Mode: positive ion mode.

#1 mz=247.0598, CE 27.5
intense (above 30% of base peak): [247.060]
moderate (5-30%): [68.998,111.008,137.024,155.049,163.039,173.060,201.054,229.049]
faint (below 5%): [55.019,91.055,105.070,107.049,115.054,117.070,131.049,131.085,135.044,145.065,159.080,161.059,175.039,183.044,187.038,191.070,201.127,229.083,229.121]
C13H11O5+; most likely C13H10O5 as [M+H]+. No structure assigned.
Fragment ions: 247.060 = C13H11O5+ (precursor) | 229.049 = C13H9O4+ (H2O lost) | 201.054 = C12H9O3+ (CH2O2 lost) | 191.070 = C11H11O3+ (C2O2 lost) | 187.038 = C11H7O3+ (C2H4O2 lost) | 183.044 = C12H7O2+ (CH2O2 + H2O lost) | 175.039 = C10H7O3+ (C3H4O2 lost) | 173.060 = C11H9O2+ (C2H2O3 lost) | 163.039 = C9H7O3+ (C4H4O2 lost) | 161.059 = C10H9O2+ (C3H2O3 lost) | 159.080 = C11H11O+ (C2O4 lost) | 155.049 = C11H7O+ (C2H4O4 lost) | 145.065 = C10H9O+ | 137.024 = C7H5O3+ | 135.044 = C8H7O2+ | 131.085 = C10H11+ | 131.049 = C9H7O+ | 117.070 = C9H9+ | 115.054 = C9H7+ | 111.008 = C5H3O3+ | 107.049 = C7H7O+ | 91.055 = C7H7+ | 68.998 = C3HO2+ | 55.019 = C3H3O+
Possible structures for C13H10O5 [M+H]+ (probability): hispidin, O=c1cc(O)cc(C=Cc2ccc(O)c(O)c2)o1: 0.14 | 2-[(E)-2-(3,5-dihydroxyphenyl)ethenyl]-5-hydroxypyran-4-one, O=c1cc(C=Cc2cc(O)cc(O)c2)occ1O: 0.06 | other: 0.80

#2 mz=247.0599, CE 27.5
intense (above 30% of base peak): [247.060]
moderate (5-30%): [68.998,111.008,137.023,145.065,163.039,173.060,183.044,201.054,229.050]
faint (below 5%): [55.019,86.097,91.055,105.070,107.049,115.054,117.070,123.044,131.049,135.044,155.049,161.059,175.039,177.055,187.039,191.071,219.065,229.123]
C13H11O5+ fits the precursor and fragments; [M+H]+ of C13H10O5. Structure not assigned.
Fragment ions: 247.060 = C13H11O5+ (precursor) | 229.050 = C13H9O4+ (H2O lost) | 219.065 = C12H11O4+ (CO lost) | 201.054 = C12H9O3+ (CH2O2 lost) | 191.071 = C11H11O3+ (C2O2 lost) | 187.039 = C11H7O3+ (C2H4O2 lost) | 183.044 = C12H7O2+ (CH2O2 + H2O lost) | 177.055 = C10H9O3+ (C3H2O2 lost) | 175.039 = C10H7O3+ (C3H4O2 lost) | 173.060 = C11H9O2+ (C2H2O3 lost) | 163.039 = C9H7O3+ (C4H4O2 lost) | 161.059 = C10H9O2+ (C3H2O3 lost) | 155.049 = C11H7O+ (C2H4O4 lost) | 145.065 = C10H9O+ | 137.023 = C7H5O3+ | 135.044 = C8H7O2+ | 131.049 = C9H7O+ | 123.044 = C7H7O2+ | 117.070 = C9H9+ | 115.054 = C9H7+ | 111.008 = C5H3O3+ | 107.049 = C7H7O+ | 91.055 = C7H7+ | 68.998 = C3HO2+ | 55.019 = C3H3O+

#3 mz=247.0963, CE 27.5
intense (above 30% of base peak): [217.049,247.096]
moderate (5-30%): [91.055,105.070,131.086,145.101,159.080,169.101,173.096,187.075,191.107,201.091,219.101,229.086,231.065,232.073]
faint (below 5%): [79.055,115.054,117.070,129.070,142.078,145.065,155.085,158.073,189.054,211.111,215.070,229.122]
C14H15O4+; most likely C14H14O4 as [M+H]+. No structure assigned.
Fragment ions: 247.096 = C14H15O4+ (precursor) | 232.073 = C13H12O4+• | 231.065 = C13H11O4+ (CH4 lost) | 229.086 = C14H13O3+ (H2O lost) | 219.101 = C13H15O3+ (CO lost) | 217.049 = C12H9O4+ (C2H6 lost) | 215.070 = C13H11O3+ (CH4O lost) | 201.091 = C13H13O2+ (CH2O2 lost) | 191.107 = C12H15O2+ (C2O2 lost) | 189.054 = C11H9O3+ (C3H6O lost) | 187.075 = C12H11O2+ (C2H4O2 lost) | 173.096 = C12H13O+ (C2H2O3 lost) | 169.101 = C13H13+ (CH2O4 lost) | 159.080 = C11H11O+ (C3H4O3 lost) | 158.073 = C11H10O+• | 155.085 = C12H11+ (C2H4O4 lost) | 145.101 = C11H13+ | 145.065 = C10H9O+ | 142.078 = C11H10+• | 131.086 = C10H11+ | 129.070 = C10H9+ | 117.070 = C9H9+ | 115.054 = C9H7+ | 105.070 = C8H9+ | 91.055 = C7H7+ | 79.055 = C6H7+

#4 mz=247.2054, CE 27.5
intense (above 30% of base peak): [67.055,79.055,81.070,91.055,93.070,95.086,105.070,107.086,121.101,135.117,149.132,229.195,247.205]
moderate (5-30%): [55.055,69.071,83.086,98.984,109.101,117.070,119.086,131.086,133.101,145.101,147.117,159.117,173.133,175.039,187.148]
The ion is C17H27O+.
Fragment ions: 247.205 = C17H27O+ (precursor) | 229.195 = C17H25+ (H2O lost) | 187.148 = C14H19+ (C3H8O lost) | 173.133 = C13H17+ (C4H10O lost) | 159.117 = C12H15+ (C5H12O lost) | 149.132 = C11H17+ (C6H10O lost) | 147.117 = C11H15+ | 145.101 = C11H13+ | 135.117 = C10H15+ | 133.101 = C10H13+ | 131.086 = C10H11+ | 121.101 = C9H13+ | 119.086 = C9H11+ | 117.070 = C9H9+ | 109.101 = C8H13+ | 107.086 = C8H11+ | 105.070 = C8H9+ | 95.086 = C7H11+ | 93.070 = C7H9+ | 91.055 = C7H7+ | 83.086 = C6H11+ | 81.070 = C6H9+ | 79.055 = C6H7+ | 69.071 = C5H9+ | 67.055 = C5H7+ | 55.055 = C4H7+

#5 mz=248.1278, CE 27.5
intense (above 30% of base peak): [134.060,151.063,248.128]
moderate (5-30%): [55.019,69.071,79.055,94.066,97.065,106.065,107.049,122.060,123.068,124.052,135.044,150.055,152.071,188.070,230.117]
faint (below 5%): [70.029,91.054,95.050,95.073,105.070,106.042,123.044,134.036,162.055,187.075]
C14H18NO3+; most likely C14H17NO3 as [M+H]+. No structure assigned.
Fragment ions: 248.128 = C14H18NO3+ (precursor) | 230.117 = C14H16NO2+ (H2O lost) | 188.070 = C11H10NO2+ (C3H8O lost) | 187.075 = C12H11O2+ (C2H7NO lost) | 162.055 = C9H8NO2+ (C5H10O lost) | 152.071 = C8H10NO2+ (C6H8O lost) | 151.063 = C8H9NO2+• | 150.055 = C8H8NO2+ (C6H10O lost) | 135.044 = C8H7O2+ | 134.060 = C8H8NO+ | 124.052 = C7H8O2+• | 123.068 = C7H9NO+• | 123.044 = C7H7O2+ | 122.060 = C7H8NO+ | 107.049 = C7H7O+ | 106.065 = C7H8N+ | 105.070 = C8H9+ | 97.065 = C6H9O+ | 95.050 = C6H7O+ | 94.066 = C6H8N+ | 91.054 = C7H7+ | 79.055 = C6H7+ | 70.029 = C3H4NO+ | 69.071 = C5H9+ | 55.019 = C3H3O+

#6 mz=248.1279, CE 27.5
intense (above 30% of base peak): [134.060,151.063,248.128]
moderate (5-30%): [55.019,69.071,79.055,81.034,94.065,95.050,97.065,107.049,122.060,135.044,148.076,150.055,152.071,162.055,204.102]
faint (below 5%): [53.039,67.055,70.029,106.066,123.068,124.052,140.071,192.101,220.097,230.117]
C14H18NO3+; most likely C14H17NO3 as [M+H]+. No structure assigned.
Fragment ions: 248.128 = C14H18NO3+ (precursor) | 230.117 = C14H16NO2+ (H2O lost) | 220.097 = C12H14NO3+ (C2H4 lost) | 204.102 = C12H14NO2+ (C2H4O lost) | 162.055 = C9H8NO2+ (C5H10O lost) | 152.071 = C8H10NO2+ (C6H8O lost) | 151.063 = C8H9NO2+• | 150.055 = C8H8NO2+ (C6H10O lost) | 148.076 = C9H10NO+ | 140.071 = C7H10NO2+ | 135.044 = C8H7O2+ | 134.060 = C8H8NO+ | 124.052 = C7H8O2+• | 122.060 = C7H8NO+ | 107.049 = C7H7O+ | 106.066 = C7H8N+ | 97.065 = C6H9O+ | 95.050 = C6H7O+ | 94.065 = C6H8N+ | 81.034 = C5H5O+ | 79.055 = C6H7+ | 70.029 = C3H4NO+ | 69.071 = C5H9+ | 67.055 = C5H7+ | 55.019 = C3H3O+ | 53.039 = C4H5+

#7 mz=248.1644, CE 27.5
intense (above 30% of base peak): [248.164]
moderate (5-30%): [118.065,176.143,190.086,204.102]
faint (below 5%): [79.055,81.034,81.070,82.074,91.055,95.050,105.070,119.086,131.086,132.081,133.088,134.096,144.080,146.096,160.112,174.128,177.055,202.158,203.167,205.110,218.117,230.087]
C15H22NO2+; most likely C15H21NO2 as [M+H]+. No structure assigned.
Fragment ions: 248.164 = C15H22NO2+ (precursor) | 218.117 = C13H16NO2+ (C2H6 lost) | 205.110 = C12H15NO2+• | 204.102 = C12H14NO2+ (C3H8 lost) | 202.158 = C14H20N+ (CH2O2 lost) | 190.086 = C11H12NO2+ (C4H10 lost) | 176.143 = C12H18N+ (C3H4O2 lost) | 174.128 = C12H16N+ (C3H6O2 lost) | 160.112 = C11H14N+ (C4H8O2 lost) | 146.096 = C10H12N+ | 144.080 = C10H10N+ | 132.081 = C9H10N+ | 119.086 = C9H11+ | 118.065 = C8H8N+ | 105.070 = C8H9+ | 81.070 = C6H9+ | 81.034 = C5H5O+

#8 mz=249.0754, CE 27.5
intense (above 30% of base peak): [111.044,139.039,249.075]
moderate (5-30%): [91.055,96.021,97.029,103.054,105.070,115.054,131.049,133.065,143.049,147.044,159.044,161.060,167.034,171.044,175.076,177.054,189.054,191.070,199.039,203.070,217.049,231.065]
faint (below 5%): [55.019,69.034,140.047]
C13H13O5+; most likely C13H12O5 as [M+H]+. No structure assigned.
Fragment ions: 249.075 = C13H13O5+ (precursor) | 231.065 = C13H11O4+ (H2O lost) | 217.049 = C12H9O4+ (CH4O lost) | 203.070 = C12H11O3+ (CH2O2 lost) | 199.039 = C12H7O3+ (CH6O2 lost) | 191.070 = C11H11O3+ (C2H2O2 lost) | 189.054 = C11H9O3+ (C2H4O2 lost) | 177.054 = C10H9O3+ (C3H4O2 lost) | 175.076 = C11H11O2+ (C2H2O3 lost) | 171.044 = C11H7O2+ (C2H6O3 lost) | 167.034 = C8H7O4+ (C5H6O lost) | 161.060 = C10H9O2+ (C3H4O3 lost) | 159.044 = C10H7O2+ (C3H6O3 lost) | 147.044 = C9H7O2+ | 143.049 = C10H7O+ | 139.039 = C7H7O3+ | 133.065 = C9H9O+ | 131.049 = C9H7O+ | 115.054 = C9H7+ | 111.044 = C6H7O2+ | 105.070 = C8H9+ | 103.054 = C8H7+ | 97.029 = C5H5O2+ | 96.021 = C5H4O2+• | 91.055 = C7H7+ | 69.034 = C4H5O+ | 55.019 = C3H3O+

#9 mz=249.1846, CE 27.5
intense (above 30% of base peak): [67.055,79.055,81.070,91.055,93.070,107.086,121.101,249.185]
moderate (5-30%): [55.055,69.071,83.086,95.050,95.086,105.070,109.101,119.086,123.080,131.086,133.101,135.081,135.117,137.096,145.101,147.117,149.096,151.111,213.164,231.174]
The ion is C16H25O2+.
Fragment ions: 249.185 = C16H25O2+ (precursor) | 231.174 = C16H23O+ (H2O lost) | 213.164 = C16H21+ (2 H2O lost) | 151.111 = C10H15O+ (C6H10O lost) | 149.096 = C10H13O+ | 147.117 = C11H15+ | 145.101 = C11H13+ | 137.096 = C9H13O+ | 135.117 = C10H15+ | 135.081 = C9H11O+ | 133.101 = C10H13+ | 131.086 = C10H11+ | 123.080 = C8H11O+ | 121.101 = C9H13+ | 119.086 = C9H11+ | 109.101 = C8H13+ | 107.086 = C8H11+ | 105.070 = C8H9+ | 95.086 = C7H11+ | 95.050 = C6H7O+ | 93.070 = C7H9+ | 91.055 = C7H7+ | 83.086 = C6H11+ | 81.070 = C6H9+ | 79.055 = C6H7+ | 69.071 = C5H9+ | 67.055 = C5H7+ | 55.055 = C4H7+

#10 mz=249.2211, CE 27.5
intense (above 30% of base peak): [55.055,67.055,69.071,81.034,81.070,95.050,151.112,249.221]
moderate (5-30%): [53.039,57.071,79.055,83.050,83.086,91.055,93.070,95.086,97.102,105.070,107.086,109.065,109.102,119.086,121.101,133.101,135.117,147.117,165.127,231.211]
The ion is C17H29O+.
Fragment ions: 249.221 = C17H29O+ (precursor) | 231.211 = C17H27+ (H2O lost) | 165.127 = C11H17O+ (C6H12 lost) | 151.112 = C10H15O+ (C7H14 lost) | 147.117 = C11H15+ | 135.117 = C10H15+ | 133.101 = C10H13+ | 121.101 = C9H13+ | 119.086 = C9H11+ | 109.102 = C8H13+ | 109.065 = C7H9O+ | 107.086 = C8H11+ | 105.070 = C8H9+ | 97.102 = C7H13+ | 95.086 = C7H11+ | 95.050 = C6H7O+ | 93.070 = C7H9+ | 91.055 = C7H7+ | 83.086 = C6H11+ | 83.050 = C5H7O+ | 81.070 = C6H9+ | 81.034 = C5H5O+ | 79.055 = C6H7+ | 69.071 = C5H9+ | 67.055 = C5H7+ | 57.071 = C4H9+ | 55.055 = C4H7+ | 53.039 = C4H5+

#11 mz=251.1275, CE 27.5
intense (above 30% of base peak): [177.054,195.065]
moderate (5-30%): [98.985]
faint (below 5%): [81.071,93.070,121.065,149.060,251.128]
C14H19O4+; most likely C14H18O4 as [M+H]+. No structure assigned.
Fragment ions: 251.128 = C14H19O4+ (precursor) | 195.065 = C10H11O4+ (C4H8 lost) | 177.054 = C10H9O3+ (C4H10O lost)

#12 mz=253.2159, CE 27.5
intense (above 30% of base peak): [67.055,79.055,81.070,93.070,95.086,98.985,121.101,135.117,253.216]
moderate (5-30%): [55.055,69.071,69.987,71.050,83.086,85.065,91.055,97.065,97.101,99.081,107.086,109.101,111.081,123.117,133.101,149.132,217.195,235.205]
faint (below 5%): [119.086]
The ion is C16H29O2+.
Fragment ions: 253.216 = C16H29O2+ (precursor) | 235.205 = C16H27O+ (H2O lost) | 217.195 = C16H25+ (2 H2O lost) | 149.132 = C11H17+ | 135.117 = C10H15+ | 133.101 = C10H13+ | 123.117 = C9H15+ | 121.101 = C9H13+ | 119.086 = C9H11+ | 111.081 = C7H11O+ | 109.101 = C8H13+ | 107.086 = C8H11+ | 99.081 = C6H11O+ | 97.101 = C7H13+ | 97.065 = C6H9O+ | 95.086 = C7H11+ | 93.070 = C7H9+ | 91.055 = C7H7+ | 85.065 = C5H9O+ | 83.086 = C6H11+ | 81.070 = C6H9+ | 79.055 = C6H7+ | 71.050 = C4H7O+ | 69.071 = C5H9+ | 67.055 = C5H7+ | 55.055 = C4H7+

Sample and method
Organism listed for the study: Cyperus rotundus
Acquired on: Q Exactive
Project: Reference metabolome of Cyperus rotundus, several tissues, redundant spectra removed
